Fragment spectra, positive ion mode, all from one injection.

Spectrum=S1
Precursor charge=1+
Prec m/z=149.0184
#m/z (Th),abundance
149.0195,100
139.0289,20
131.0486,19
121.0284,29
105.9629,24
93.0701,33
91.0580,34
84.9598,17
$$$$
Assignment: Unknown. Retention 155 s.

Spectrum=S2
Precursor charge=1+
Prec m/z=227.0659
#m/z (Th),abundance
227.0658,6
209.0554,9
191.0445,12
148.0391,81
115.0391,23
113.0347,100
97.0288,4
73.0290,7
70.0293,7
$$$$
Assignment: C9H11N2O5+; most likely C9H10N2O5 as [M+H]+. No structure assigned. Estimated probability 0.78. Retention 197 s.
Candidates for C9H10N2O5 [M+H]+, with the chance of each: O=c1ccn(C2=CC(O)C(CO)O2)c(=O)[nH]1 (16%) | O=c1ccn(C2OC(CO)=CC2O)c(=O)[nH]1 (12%) | O=c1ccn2c(n1)OCC1OC2C(O)C1O (4%) | O=c1ccn2c(n1)OC1C(CO)OC2C1O (3%) | not listed (65%)
Peak assignments: 70.0293 = C3H4NO+ (loss of C6H7NO4) | 73.0290 = C3H5O2+ (loss of C6H6N2O3) | 97.0288 = C5H5O2+ (loss of C4H6N2O3) | 113.0347 = C4H5N2O2+ (loss of C5H6O3) | 148.0391 = C8H6NO2+ (loss of CH5NO3) | 191.0445 = C9H7N2O3+ (loss of 2 H2O) | 209.0554 = C9H9N2O4+ (loss of H2O) | 227.0658 = precursor

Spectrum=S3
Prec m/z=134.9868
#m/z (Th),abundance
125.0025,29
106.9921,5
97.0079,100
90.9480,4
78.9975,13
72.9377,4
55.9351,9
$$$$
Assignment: Unknown. Retention 215 s.

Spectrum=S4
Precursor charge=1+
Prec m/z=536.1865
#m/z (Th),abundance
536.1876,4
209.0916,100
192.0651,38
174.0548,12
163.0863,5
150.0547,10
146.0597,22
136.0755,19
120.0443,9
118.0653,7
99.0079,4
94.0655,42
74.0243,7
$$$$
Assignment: Best formula C23H24F3N7O5 as [M+H]+; not identified further. Retention 277 s.
Peak assignments: 74.0243 = C2H4NO2+ | 99.0079 = C4H3O3+ | 118.0653 = C8H8N+ | 120.0443 = C7H6NO+ | 136.0755 = C8H10NO+ | 150.0547 = C8H8NO2+ | 163.0863 = C9H11N2O+ | 174.0548 = C10H8NO2+ | 209.0916 = C10H13N2O3+ | 536.1876 = precursor

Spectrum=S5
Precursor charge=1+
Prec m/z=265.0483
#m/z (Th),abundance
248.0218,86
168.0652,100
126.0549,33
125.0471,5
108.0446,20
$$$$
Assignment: C8H13N2O6S+; most likely C8H9NO6S as [M+NH4]+. No structure assigned. Likely class: Organic sulfuric acids and derivatives. Estimated probability 1.00. Retention 283 s.
Candidates for C8H9NO6S [M+NH4]+, with the chance of each: (5-acetamido-2-hydroxyphenyl) hydrogen sulfate, CC(=O)Nc1ccc(O)c(OS(=O)(=O)O)c1 (17%) | CC(=O)Nc1ccc(OS(=O)(=O)O)c(O)c1 (in silico) (11%) | 4-(acetylamino)-3-hydroxyphenyl hydrogen sulfate, CC(=O)Nc1ccc(OS(=O)(=O)O)cc1O (5%) | not listed (67%)
Peak assignments: 108.0446 = C6H6NO+ (loss of C2H7NO5S) | 126.0549 = C6H8NO2+ (loss of C2H5NO4S) | 168.0652 = C8H10NO3+ (loss of H3NO3S) | 248.0218 = C8H10NO6S+ (loss of NH3)

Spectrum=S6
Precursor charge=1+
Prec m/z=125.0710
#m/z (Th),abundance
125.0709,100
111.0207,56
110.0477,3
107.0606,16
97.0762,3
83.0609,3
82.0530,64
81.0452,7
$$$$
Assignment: Ion formula C6H9N2O+; adduct and structure open. Estimated probability 0.92. Retention 286 s.
Candidates for C6H8N2O [M+H]+, with the chance of each: 1-(1H-imidazol-5-yl)propan-2-one, CC(=O)Cc1cnc[nH]1 (6%) | 3-(1H-imidazol-5-yl)propanal, O=CCCc1cnc[nH]1 (5%) | 2-(1H-pyrrol-2-ylamino)acetaldehyde, O=CCNc1ccc[nH]1 (3%) | not listed (86%)
Peak assignments: 81.0452 = C4H5N2+ (loss of C2H4O) | 83.0609 = C4H7N2+ (loss of C2H2O) | 97.0762 = C5H9N2+ (loss of CO) | 107.0606 = C6H7N2+ (loss of H2O) | 125.0709 = precursor

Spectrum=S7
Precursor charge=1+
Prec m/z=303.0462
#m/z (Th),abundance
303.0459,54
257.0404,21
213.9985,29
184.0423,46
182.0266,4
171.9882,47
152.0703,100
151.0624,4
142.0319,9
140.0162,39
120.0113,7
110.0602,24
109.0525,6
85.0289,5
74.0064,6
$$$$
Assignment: C11H15N2O4S2+; most likely C11H14N2O4S2 as [M+H]+. No structure assigned. Likely class: Carboxylic acids and derivatives. Estimated probability 0.95. Retention 288 s.
Candidates for C11H14N2O4S2 [M+H]+, with the chance of each: CC(=O)Nc1ccc(O)c(SSCC(N)C(=O)O)c1 (in silico) (19%) | CC(=O)Nc1ccc(O)cc1SSCC(N)C(=O)O (in silico) (3%) | not listed (78%)
Peak assignments: 74.0064 = C2H4NS+ | 85.0289 = C4H5O2+ | 110.0602 = C6H8NO+ (loss of C5H7NO3S2) | 120.0113 = C3H6NO2S+ (loss of C8H9NO2S) | 140.0162 = C6H6NOS+ (loss of C5H9NO3S) | 142.0319 = C6H8NOS+ (loss of C5H7NO3S) | 152.0703 = C8H10NO2+ (loss of C3H5NO2S2) | 171.9882 = C6H6NOS2+ (loss of C5H9NO3) | 182.0266 = C8H8NO2S+ (loss of C3H7NO2S) | 184.0423 = C8H10NO2S+ (loss of C3H5NO2S) | 213.9985 = C8H8NO2S2+ (loss of C3H7NO2) | 303.0459 = precursor

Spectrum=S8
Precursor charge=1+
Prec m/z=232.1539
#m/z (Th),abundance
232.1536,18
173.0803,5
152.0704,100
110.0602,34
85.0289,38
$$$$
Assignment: Ion formula C11H22NO4+; adduct and structure open. Estimated probability 1.00. Retention 292 s.
Peak assignments: 85.0289 = C4H5O2+ (loss of C7H17NO2) | 110.0602 = C6H8NO+ (loss of C5H14O3) | 152.0704 = C8H10NO2+ (loss of C3H12O2) | 173.0803 = C8H13O4+ (loss of C3H9N) | 232.1536 = precursor

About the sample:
Organism or sample type: Homo sapiens
Study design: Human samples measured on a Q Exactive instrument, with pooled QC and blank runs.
Method: Q Exactive
Title: data grenoble-08-06-2020-blabla
Keywords: chu
